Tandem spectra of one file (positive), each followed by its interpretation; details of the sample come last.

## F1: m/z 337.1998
165.0910,100 C10H13O2+
95.0855,32 C7H11+
107.0856,28 C8H11+
301.1842,27
81.0700,24 C6H9+
121.1014,24 C9H13+
69.0701,20 C5H9+
109.1011,19 C8H13+
283.1737,18
93.0700,18 C7H9+
203.1101,18
149.0965,18 C10H13O+
105.0711,17
159.1191,16
Assignment: Ion formula C19H29O5+; adduct and structure open. (p = 0.99). Retention 4.4 min.

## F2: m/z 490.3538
149.0962,100 C10H13O+
95.0855,73 C7H11+
107.0857,69 C8H11+
109.1012,69 C8H13+
473.3362,65
121.1028,61
81.0700,56 C6H9+
427.3213,52 C28H43O3+ loss of CH5NO2
187.1486,52 C14H19+
159.1190,51
135.1187,51
133.1031,51
161.1324,48 C12H17+
173.1326,48 C13H17+
Assignment: Ion formula C29H48NO5+; adduct and structure open. (p = 1.00). Retention 4.4 min.

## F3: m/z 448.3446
413.3052,100 C27H41O3+ loss of H2O + NH3
395.2945,40 C27H39O2+ loss of 2 H2O + NH3
414.3087,32
95.0855,26 C7H11+
159.1167,22 C12H15+
109.1013,22 C8H13+
147.1170,20 C11H15+
145.1014,20 C11H13+
81.0700,19 C6H9+
107.0855,19 C8H11+
161.1325,18 C12H17+
133.1014,17 C10H13+
121.1013,14 C9H13+
431.3180,13 C27H43O4+ loss of NH3
Assignment: C27H46NO4+; most likely C27H42O4 as [M+NH4]+. No structure assigned. Likely class: Steroids and steroid derivatives. (p = 0.91). Retention 4.4 min.

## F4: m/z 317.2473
299.2356,100 C21H31O+ loss of H2O
281.2255,46 C21H29+ loss of 2 H2O
147.1170,37 C11H15+
133.1013,35 C10H13+
173.1325,35 C13H17+
253.1947,34
159.1168,33 C12H15+
107.0855,31 C8H11+
121.1013,30 C9H13+
109.1012,29 C8H13+
151.1118,28 C10H15O+
81.0700,27 C6H9+
300.2449,27
271.2050,26
Assignment: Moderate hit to pregnenolone, CC(=O)C1CCC2C3CC=C4CC(O)CCC4(C)C3CCC12C; C21H32O2 as [M+H]+. The formula is firmer than the structure. Retention 4.3 min.

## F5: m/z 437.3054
159.1169,100 C12H15+
187.1484,59 C14H19+
437.3039,49 C29H41O3+ precursor
175.1483,47 C13H19+
95.0855,47 C7H11+
119.0857,38 C9H11+
147.1170,37 C11H15+
145.1013,36 C11H13+
107.0856,36 C8H11+
173.1324,33 C13H17+
121.1013,32 C9H13+
201.1643,31 C15H21+
81.0700,31 C6H9+
161.1325,29 C12H17+
Assignment: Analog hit: enoxolone | CC1(C(=O)O)CCC2(C)CCC3(C)C(=CC(=O)C4C5(C)CCC(O)C(C)(C)C5CCC43C)C2C1 | [M+H-H2O]+ | delta -16.0313 | -CH4. Ion formula C29H41O3+. The link is tentative. Retention 4.4 min.

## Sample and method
Species: Mus musculus
Instrument: Q-Exactive
Study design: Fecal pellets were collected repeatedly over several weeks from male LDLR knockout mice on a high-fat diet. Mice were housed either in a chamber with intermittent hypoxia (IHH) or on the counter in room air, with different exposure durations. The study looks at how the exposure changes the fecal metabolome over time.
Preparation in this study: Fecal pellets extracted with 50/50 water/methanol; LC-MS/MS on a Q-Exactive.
Dose: 8 weeks
Treatment: room air control
Genotype: LDLR knockout
Cage: 4
Medium: high-fat diet
Extract: 50/50 water/methanol
Time: collection 2
Latitude and longitude as deposited: 32.84 N, 117.26 W
Material: feces
Setting: On counter
Study: Mouse Fecal Metabolites
